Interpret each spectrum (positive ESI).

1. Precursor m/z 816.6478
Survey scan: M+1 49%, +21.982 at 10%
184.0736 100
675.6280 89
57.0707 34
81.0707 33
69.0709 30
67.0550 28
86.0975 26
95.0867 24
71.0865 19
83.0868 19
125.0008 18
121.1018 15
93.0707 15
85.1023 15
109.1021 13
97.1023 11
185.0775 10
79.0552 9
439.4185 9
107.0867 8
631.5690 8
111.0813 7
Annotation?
Ion formula C46H91NO8P+; adduct and structure open. Likely class: Glycerophospholipids. Retention 8.2 min. Collision energy 40.
Assigned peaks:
- 57.0707 = C4H9+
- 67.0550 = C5H7+
- 69.0709 = C5H9+
- 71.0865 = C5H11+
- 79.0552 = C6H7+
- 81.0707 = C6H9+
- 83.0868 = C6H11+
- 85.1023 = C6H13+
- 86.0975 = C5H12N+
- 93.0707 = C7H9+
- 95.0867 = C7H11+
- 97.1023 = C7H13+
- 107.0867 = C8H11+
- 109.1021 = C8H13+
- 111.0813 = C7H11O+
- 121.1018 = C9H13+
- 125.0008 = C2H6O4P+
- 184.0736 = C5H15NO4P+
- 439.4185 = C28H55O3+
- 631.5690 = C41H75O4+

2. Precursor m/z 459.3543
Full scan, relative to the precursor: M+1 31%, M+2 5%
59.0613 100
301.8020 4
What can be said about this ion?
Unknown. Retention 8.3 min. Collision energy 40.

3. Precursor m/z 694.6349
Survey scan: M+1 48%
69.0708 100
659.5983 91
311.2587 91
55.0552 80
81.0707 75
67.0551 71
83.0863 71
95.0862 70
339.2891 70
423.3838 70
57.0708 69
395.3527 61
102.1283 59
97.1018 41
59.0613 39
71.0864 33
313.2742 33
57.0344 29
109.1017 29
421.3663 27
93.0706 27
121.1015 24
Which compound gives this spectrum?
Ion formula C43H84NO5+; adduct and structure open. Likely class: Glycerolipids. Retention 8.4 min. Collision energy 40.
Assigned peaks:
- 55.0552 = C4H7+
- 57.0344 = C3H5O+
- 57.0708 = C4H9+
- 67.0551 = C5H7+
- 69.0708 = C5H9+
- 71.0864 = C5H11+
- 81.0707 = C6H9+
- 83.0863 = C6H11+
- 93.0706 = C7H9+
- 95.0862 = C7H11+
- 97.1018 = C7H13+
- 109.1017 = C8H13+
- 121.1015 = C9H13+

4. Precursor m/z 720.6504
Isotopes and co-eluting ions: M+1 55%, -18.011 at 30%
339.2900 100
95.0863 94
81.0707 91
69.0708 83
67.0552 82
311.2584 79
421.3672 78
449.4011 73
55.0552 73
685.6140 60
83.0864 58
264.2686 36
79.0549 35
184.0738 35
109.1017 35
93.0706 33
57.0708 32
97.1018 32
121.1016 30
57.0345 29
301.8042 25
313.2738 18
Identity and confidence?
diacylglycerol; DG 42:3; C45H82O5; [M+NH4]+. Retention 8.4 min. Collision energy 40.
Assigned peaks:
- 55.0552 = C4H7+
- 57.0345 = C3H5O+
- 57.0708 = C4H9+
- 67.0552 = C5H7+
- 69.0708 = C5H9+
- 79.0549 = C6H7+
- 81.0707 = C6H9+
- 83.0864 = C6H11+
- 93.0706 = C7H9+
- 95.0863 = C7H11+
- 97.1018 = C7H13+
- 109.1017 = C8H13+
- 121.1016 = C9H13+
- 449.4011 = C29H53O3+

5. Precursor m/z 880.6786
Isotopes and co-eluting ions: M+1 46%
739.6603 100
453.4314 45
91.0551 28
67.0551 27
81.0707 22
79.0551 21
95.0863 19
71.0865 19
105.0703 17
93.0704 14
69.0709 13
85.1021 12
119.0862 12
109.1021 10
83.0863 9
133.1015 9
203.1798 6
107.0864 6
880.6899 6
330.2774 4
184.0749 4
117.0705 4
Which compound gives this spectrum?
phosphatidylethanolamine; PE 46:4; C51H94NO8P; [M+H]+. Retention 8.4 min. Collision energy 40.
Assigned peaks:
- 67.0551 = C5H7+
- 69.0709 = C5H9+
- 71.0865 = C5H11+
- 79.0551 = C6H7+
- 81.0707 = C6H9+
- 83.0863 = C6H11+
- 85.1021 = C6H13+
- 91.0551 = C7H7+
- 93.0704 = C7H9+
- 95.0863 = C7H11+
- 105.0703 = C8H9+
- 107.0864 = C8H11+
- 109.1021 = C8H13+
- 117.0705 = C9H9+
- 119.0862 = C9H11+
- 133.1015 = C10H13+
- 203.1798 = C15H23+
- 453.4314 = C29H57O3+
- 880.6899 = precursor

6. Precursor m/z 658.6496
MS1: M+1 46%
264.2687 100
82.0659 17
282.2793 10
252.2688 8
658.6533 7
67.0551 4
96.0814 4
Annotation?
Head-group and chain ions give ceramide: Cer 18:1;O2/26:1, C44H85NO3, [M+H-H2O]+. Retention 8.4 min. Collision energy 40.
Assigned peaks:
- 67.0551 = C5H7+
- 82.0659 = C5H8N+
- 96.0814 = C6H10N+
- 658.6533 = precursor

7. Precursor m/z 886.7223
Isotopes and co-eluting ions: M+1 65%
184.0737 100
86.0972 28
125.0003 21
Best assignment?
Lipid: PC 43:1 (C51H100NO8P, [M+H]+). Retention 8.5 min. Collision energy 40.
Assigned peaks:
- 86.0972 = C5H12N+
- 125.0003 = C2H6O4P+
- 184.0737 = C5H15NO4P+

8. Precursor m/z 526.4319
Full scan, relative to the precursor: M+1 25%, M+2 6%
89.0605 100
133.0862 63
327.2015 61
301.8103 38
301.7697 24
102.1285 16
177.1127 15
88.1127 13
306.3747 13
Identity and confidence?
C27H60NO8+; most likely C27H56O8 as [M+NH4]+. No structure assigned. Likely class: Organooxygen compounds. Retention 8.6 min. Collision energy 40.
Ranked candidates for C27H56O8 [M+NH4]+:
- CCCCCCCCCCCCCOCCOCCOCCOCCOCCOCCOCCO 19%
- CCCCCCCCCCCC(C)OCCOCCOCCOCCOCCOCCOCCO (in silico) 10%
- not listed 71%

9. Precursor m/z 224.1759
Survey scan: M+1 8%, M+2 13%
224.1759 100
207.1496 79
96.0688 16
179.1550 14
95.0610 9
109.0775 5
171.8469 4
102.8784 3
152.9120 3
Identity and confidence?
Ion formula C12H22N3O+; adduct and structure open. Retention 8.6 min. Collision energy 40.
Assigned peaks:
- 95.0610 = C5H7N2+
- 109.0775 = C6H9N2+
- 179.1550 = C11H19N2+ (CH3NO lost)
- 207.1496 = C12H19N2O+ (NH3 lost)
- 224.1759 = precursor

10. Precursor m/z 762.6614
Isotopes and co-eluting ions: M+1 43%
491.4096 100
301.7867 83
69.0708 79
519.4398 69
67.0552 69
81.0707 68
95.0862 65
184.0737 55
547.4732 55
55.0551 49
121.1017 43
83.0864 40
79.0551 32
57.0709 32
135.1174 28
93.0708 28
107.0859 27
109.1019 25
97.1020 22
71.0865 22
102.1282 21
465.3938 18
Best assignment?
The ion is best explained as C47H88NO6+. Retention 8.8 min. Collision energy 40.
Assigned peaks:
- 55.0551 = C4H7+
- 57.0709 = C4H9+
- 67.0552 = C5H7+
- 69.0708 = C5H9+
- 71.0865 = C5H11+
- 79.0551 = C6H7+
- 81.0707 = C6H9+
- 83.0864 = C6H11+
- 93.0708 = C7H9+
- 95.0862 = C7H11+
- 97.1020 = C7H13+
- 102.1282 = C6H16N+
- 107.0859 = C8H11+
- 109.1019 = C8H13+
- 121.1017 = C9H13+
- 135.1174 = C10H15+
- 184.0737 = C9H12O4+•

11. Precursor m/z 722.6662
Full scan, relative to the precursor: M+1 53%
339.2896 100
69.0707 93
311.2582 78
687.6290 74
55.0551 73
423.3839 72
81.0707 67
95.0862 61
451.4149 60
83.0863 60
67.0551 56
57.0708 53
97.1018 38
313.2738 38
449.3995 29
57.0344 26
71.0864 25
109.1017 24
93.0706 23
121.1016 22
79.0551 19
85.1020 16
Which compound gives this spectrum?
DG 42:2, C45H84O5, [M+NH4]+; diacylglycerol by its class-specific fragments. Retention 8.9 min. Collision energy 40.
Assigned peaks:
- 55.0551 = C4H7+
- 57.0344 = C3H5O+
- 57.0708 = C4H9+
- 67.0551 = C5H7+
- 69.0707 = C5H9+
- 71.0864 = C5H11+
- 79.0551 = C6H7+
- 81.0707 = C6H9+
- 83.0863 = C6H11+
- 85.1020 = C6H13+
- 93.0706 = C7H9+
- 95.0862 = C7H11+
- 97.1018 = C7H13+
- 109.1017 = C8H13+
- 121.1016 = C9H13+

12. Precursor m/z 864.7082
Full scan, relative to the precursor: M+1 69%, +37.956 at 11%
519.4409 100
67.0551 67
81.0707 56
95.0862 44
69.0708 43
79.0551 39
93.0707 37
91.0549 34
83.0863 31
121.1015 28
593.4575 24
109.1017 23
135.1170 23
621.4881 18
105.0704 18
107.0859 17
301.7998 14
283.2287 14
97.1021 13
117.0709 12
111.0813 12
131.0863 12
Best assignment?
Lipid: TG 52:8 (C55H90O6, [M+NH4]+). Only the total of carbons and double bonds is known. Retention 8.9 min. Collision energy 40.
Assigned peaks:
- 67.0551 = C5H7+
- 69.0708 = C5H9+
- 79.0551 = C6H7+
- 81.0707 = C6H9+
- 83.0863 = C6H11+
- 91.0549 = C7H7+
- 93.0707 = C7H9+
- 95.0862 = C7H11+
- 97.1021 = C7H13+
- 105.0704 = C8H9+
- 107.0859 = C8H11+
- 109.1017 = C8H13+
- 111.0813 = C7H11O+
- 117.0709 = C9H9+
- 121.1015 = C9H13+
- 131.0863 = C10H11+
- 135.1170 = C10H15+
- 283.2287 = C17H31O3+

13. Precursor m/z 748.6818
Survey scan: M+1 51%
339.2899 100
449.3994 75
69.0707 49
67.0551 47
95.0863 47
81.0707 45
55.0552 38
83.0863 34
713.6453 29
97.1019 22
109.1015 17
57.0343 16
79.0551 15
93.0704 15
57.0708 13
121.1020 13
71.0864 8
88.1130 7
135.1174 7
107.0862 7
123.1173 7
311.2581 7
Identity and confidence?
Lipid: DG 18:1_26:2 (C47H86O5, [M+NH4]+). Retention 9.0 min. Collision energy 40.
Assigned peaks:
- 55.0552 = C4H7+
- 57.0343 = C3H5O+
- 57.0708 = C4H9+
- 67.0551 = C5H7+
- 69.0707 = C5H9+
- 71.0864 = C5H11+
- 79.0551 = C6H7+
- 81.0707 = C6H9+
- 83.0863 = C6H11+
- 88.1130 = C5H14N+
- 93.0704 = C7H9+
- 95.0863 = C7H11+
- 97.1019 = C7H13+
- 107.0862 = C8H11+
- 109.1015 = C8H13+
- 121.1020 = C9H13+
- 123.1173 = C9H15+
- 135.1174 = C10H15+

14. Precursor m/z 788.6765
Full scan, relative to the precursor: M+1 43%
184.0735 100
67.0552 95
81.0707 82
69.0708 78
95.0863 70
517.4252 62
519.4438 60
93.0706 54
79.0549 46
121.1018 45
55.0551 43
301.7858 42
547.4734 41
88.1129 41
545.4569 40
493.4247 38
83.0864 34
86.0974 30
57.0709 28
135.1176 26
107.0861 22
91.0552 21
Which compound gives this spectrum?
Level 4: C49H90NO6+. Retention 9.0 min. Collision energy 40.
Assigned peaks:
- 55.0551 = C4H7+
- 57.0709 = C4H9+
- 67.0552 = C5H7+
- 69.0708 = C5H9+
- 79.0549 = C6H7+
- 81.0707 = C6H9+
- 83.0864 = C6H11+
- 86.0974 = C5H12N+
- 88.1129 = C5H14N+
- 91.0552 = C7H7+
- 93.0706 = C7H9+
- 95.0863 = C7H11+
- 107.0861 = C8H11+
- 121.1018 = C9H13+
- 135.1176 = C10H15+
- 184.0735 = C9H12O4+•
- 519.4438 = C33H59O4+
- 547.4734 = C35H63O4+

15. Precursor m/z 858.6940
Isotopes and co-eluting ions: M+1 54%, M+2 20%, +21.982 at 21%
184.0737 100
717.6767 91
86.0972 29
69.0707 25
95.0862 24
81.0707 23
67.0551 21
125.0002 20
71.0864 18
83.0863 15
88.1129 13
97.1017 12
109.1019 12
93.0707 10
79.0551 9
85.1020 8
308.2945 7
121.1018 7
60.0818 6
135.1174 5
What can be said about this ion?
Ion formula C49H97NO8P+; adduct and structure open. Likely class: Glycerophospholipids. Retention 9.0 min. Collision energy 40.
Assigned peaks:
- 60.0818 = C3H10N+
- 67.0551 = C5H7+
- 69.0707 = C5H9+
- 71.0864 = C5H11+
- 79.0551 = C6H7+
- 81.0707 = C6H9+
- 83.0863 = C6H11+
- 85.1020 = C6H13+
- 86.0972 = C5H12N+
- 88.1129 = C5H14N+
- 93.0707 = C7H9+
- 95.0862 = C7H11+
- 97.1017 = C7H13+
- 109.1019 = C8H13+
- 121.1018 = C9H13+
- 125.0002 = C2H6O4P+
- 135.1174 = C10H15+
- 184.0737 = C5H15NO4P+

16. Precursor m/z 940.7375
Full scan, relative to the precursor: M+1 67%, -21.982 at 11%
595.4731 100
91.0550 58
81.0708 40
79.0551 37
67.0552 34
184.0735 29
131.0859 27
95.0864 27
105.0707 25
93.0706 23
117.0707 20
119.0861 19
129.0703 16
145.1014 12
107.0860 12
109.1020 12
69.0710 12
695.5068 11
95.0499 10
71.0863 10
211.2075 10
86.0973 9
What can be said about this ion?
[M+NH4]+ of TG 58:12, C61H94O6 (rule-based lipid annotation). Retention 9.1 min. Collision energy 40.
Assigned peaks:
- 67.0552 = C5H7+
- 69.0710 = C5H9+
- 71.0863 = C5H11+
- 79.0551 = C6H7+
- 81.0708 = C6H9+
- 91.0550 = C7H7+
- 93.0706 = C7H9+
- 95.0499 = C6H7O+
- 95.0864 = C7H11+
- 105.0707 = C8H9+
- 107.0860 = C8H11+
- 109.1020 = C8H13+
- 117.0707 = C9H9+
- 119.0861 = C9H11+
- 129.0703 = C10H9+
- 131.0859 = C10H11+
- 145.1014 = C11H13+
- 211.2075 = C14H27O+
- 695.5068 = C47H67O4+

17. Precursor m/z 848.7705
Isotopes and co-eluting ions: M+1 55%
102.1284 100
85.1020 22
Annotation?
Ion formula C53H102NO6+; adduct and structure open. Likely class: Glycerolipids. Retention 9.2 min. Collision energy 40.
Assigned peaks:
- 85.1020 = C6H13+

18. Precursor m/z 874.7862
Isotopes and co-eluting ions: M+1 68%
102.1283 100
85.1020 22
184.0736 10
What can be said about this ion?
Ion formula C55H104NO6+; adduct and structure open. Likely class: Glycerolipids. Retention 9.3 min. Collision energy 40.
Assigned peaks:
- 85.1020 = C6H13+
- 184.0736 = C9H12O4+•

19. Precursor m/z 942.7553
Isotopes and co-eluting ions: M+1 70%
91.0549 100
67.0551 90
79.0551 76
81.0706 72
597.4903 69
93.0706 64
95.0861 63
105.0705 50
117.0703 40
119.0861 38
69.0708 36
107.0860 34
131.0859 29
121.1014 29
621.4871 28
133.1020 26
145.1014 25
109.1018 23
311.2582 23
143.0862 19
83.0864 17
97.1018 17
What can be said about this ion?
Ion formula C61H100NO6+; adduct and structure open. Likely class: Glycerolipids. Retention 9.3 min. Collision energy 40.
Assigned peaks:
- 67.0551 = C5H7+
- 69.0708 = C5H9+
- 79.0551 = C6H7+
- 81.0706 = C6H9+
- 83.0864 = C6H11+
- 91.0549 = C7H7+
- 93.0706 = C7H9+
- 95.0861 = C7H11+
- 97.1018 = C7H13+
- 105.0705 = C8H9+
- 107.0860 = C8H11+
- 109.1018 = C8H13+
- 117.0703 = C9H9+
- 119.0861 = C9H11+
- 121.1014 = C9H13+
- 131.0859 = C10H11+
- 133.1020 = C10H13+
- 143.0862 = C11H11+
- 145.1014 = C11H13+
- 597.4903 = C39H65O4+

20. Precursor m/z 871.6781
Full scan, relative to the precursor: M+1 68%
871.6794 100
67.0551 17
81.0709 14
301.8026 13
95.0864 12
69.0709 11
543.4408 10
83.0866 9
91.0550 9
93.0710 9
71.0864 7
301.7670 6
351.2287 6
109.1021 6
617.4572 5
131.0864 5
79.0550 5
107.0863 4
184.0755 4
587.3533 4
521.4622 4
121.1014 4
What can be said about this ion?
Ion formula probably C55H92NaO6+. Retention 9.4 min. Collision energy 40.
Assigned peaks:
- 67.0551 = C5H7+
- 69.0709 = C5H9+
- 71.0864 = C5H11+
- 79.0550 = C6H7+
- 81.0709 = C6H9+
- 83.0866 = C6H11+
- 91.0550 = C7H7+
- 93.0710 = C7H9+
- 95.0864 = C7H11+
- 107.0863 = C8H11+
- 109.1021 = C8H13+
- 121.1014 = C9H13+
- 131.0864 = C10H11+
- 543.4408 = C33H60NaO4+
- 617.4572 = C39H62NaO4+
- 871.6794 = precursor

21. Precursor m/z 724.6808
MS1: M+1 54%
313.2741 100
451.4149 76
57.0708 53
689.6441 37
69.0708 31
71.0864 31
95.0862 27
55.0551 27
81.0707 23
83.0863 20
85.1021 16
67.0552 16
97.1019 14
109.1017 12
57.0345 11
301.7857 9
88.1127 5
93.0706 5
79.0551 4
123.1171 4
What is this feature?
Fragments are those of a diacylglycerol. Mass fits DG 16:0_26:1, C45H86O5, as [M+NH4]+. Retention 9.4 min. Collision energy 40.
Assigned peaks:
- 55.0551 = C4H7+
- 57.0345 = C3H5O+
- 57.0708 = C4H9+
- 67.0552 = C5H7+
- 69.0708 = C5H9+
- 71.0864 = C5H11+
- 79.0551 = C6H7+
- 81.0707 = C6H9+
- 83.0863 = C6H11+
- 85.1021 = C6H13+
- 88.1127 = C5H14N+
- 93.0706 = C7H9+
- 95.0862 = C7H11+
- 97.1019 = C7H13+
- 109.1017 = C8H13+
- 123.1171 = C9H15+

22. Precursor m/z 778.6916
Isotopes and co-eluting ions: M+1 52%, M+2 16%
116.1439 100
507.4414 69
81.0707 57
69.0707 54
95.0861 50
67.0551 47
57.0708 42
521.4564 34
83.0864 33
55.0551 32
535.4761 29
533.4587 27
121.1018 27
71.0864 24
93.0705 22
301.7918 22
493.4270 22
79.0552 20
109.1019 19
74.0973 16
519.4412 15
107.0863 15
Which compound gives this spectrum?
Ion formula C48H92NO6+; adduct and structure open. Likely class: Glycerolipids. Retention 9.5 min. Collision energy 40.
Assigned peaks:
- 55.0551 = C4H7+
- 57.0708 = C4H9+
- 67.0551 = C5H7+
- 69.0707 = C5H9+
- 71.0864 = C5H11+
- 79.0552 = C6H7+
- 81.0707 = C6H9+
- 83.0864 = C6H11+
- 93.0705 = C7H9+
- 95.0861 = C7H11+
- 107.0863 = C8H11+
- 109.1019 = C8H13+
- 121.1018 = C9H13+
- 493.4270 = C31H57O4+
- 533.4587 = C34H61O4+
- 535.4761 = C34H63O4+

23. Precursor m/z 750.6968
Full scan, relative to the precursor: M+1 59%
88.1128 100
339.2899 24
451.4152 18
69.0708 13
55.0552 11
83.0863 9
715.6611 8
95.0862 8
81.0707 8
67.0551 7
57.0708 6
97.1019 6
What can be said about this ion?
Ion formula C47H92NO5+; adduct and structure open. Likely class: Glycerolipids. Retention 9.5 min. Collision energy 40.
Assigned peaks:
- 55.0552 = C4H7+
- 57.0708 = C4H9+
- 67.0551 = C5H7+
- 69.0708 = C5H9+
- 81.0707 = C6H9+
- 83.0863 = C6H11+
- 95.0862 = C7H11+
- 97.1019 = C7H13+

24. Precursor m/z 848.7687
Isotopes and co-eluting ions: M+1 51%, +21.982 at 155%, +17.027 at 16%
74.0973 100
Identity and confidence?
Ion formula C53H102NO6+; adduct and structure open. Likely class: Glycerolipids. Retention 9.6 min. Collision energy 40.

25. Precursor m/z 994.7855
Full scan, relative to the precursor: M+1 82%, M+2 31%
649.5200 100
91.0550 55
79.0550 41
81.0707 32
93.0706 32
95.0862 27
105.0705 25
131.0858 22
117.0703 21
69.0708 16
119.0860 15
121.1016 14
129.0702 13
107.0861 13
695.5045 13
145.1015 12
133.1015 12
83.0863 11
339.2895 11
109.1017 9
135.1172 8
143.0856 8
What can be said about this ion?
[M+NH4]+ of TG 62:13, C65H100O6 (rule-based lipid annotation). Retention 9.7 min. Collision energy 40.
Assigned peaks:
- 69.0708 = C5H9+
- 79.0550 = C6H7+
- 81.0707 = C6H9+
- 83.0863 = C6H11+
- 91.0550 = C7H7+
- 93.0706 = C7H9+
- 95.0862 = C7H11+
- 105.0705 = C8H9+
- 107.0861 = C8H11+
- 109.1017 = C8H13+
- 117.0703 = C9H9+
- 119.0860 = C9H11+
- 121.1016 = C9H13+
- 129.0702 = C10H9+
- 131.0858 = C10H11+
- 133.1015 = C10H13+
- 135.1172 = C10H15+
- 143.0856 = C11H11+
- 145.1015 = C11H13+

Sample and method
Source: Homo sapiens
Acquired on: Thermo Q Exactive HF hybrid Orbitrap
Study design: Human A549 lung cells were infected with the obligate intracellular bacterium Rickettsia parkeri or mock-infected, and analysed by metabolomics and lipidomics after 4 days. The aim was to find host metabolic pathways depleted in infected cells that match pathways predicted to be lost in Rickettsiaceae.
This injection: material: A549 cells; treatment: mock infection (DMEM only); time: 4 days; strain: A549
Study: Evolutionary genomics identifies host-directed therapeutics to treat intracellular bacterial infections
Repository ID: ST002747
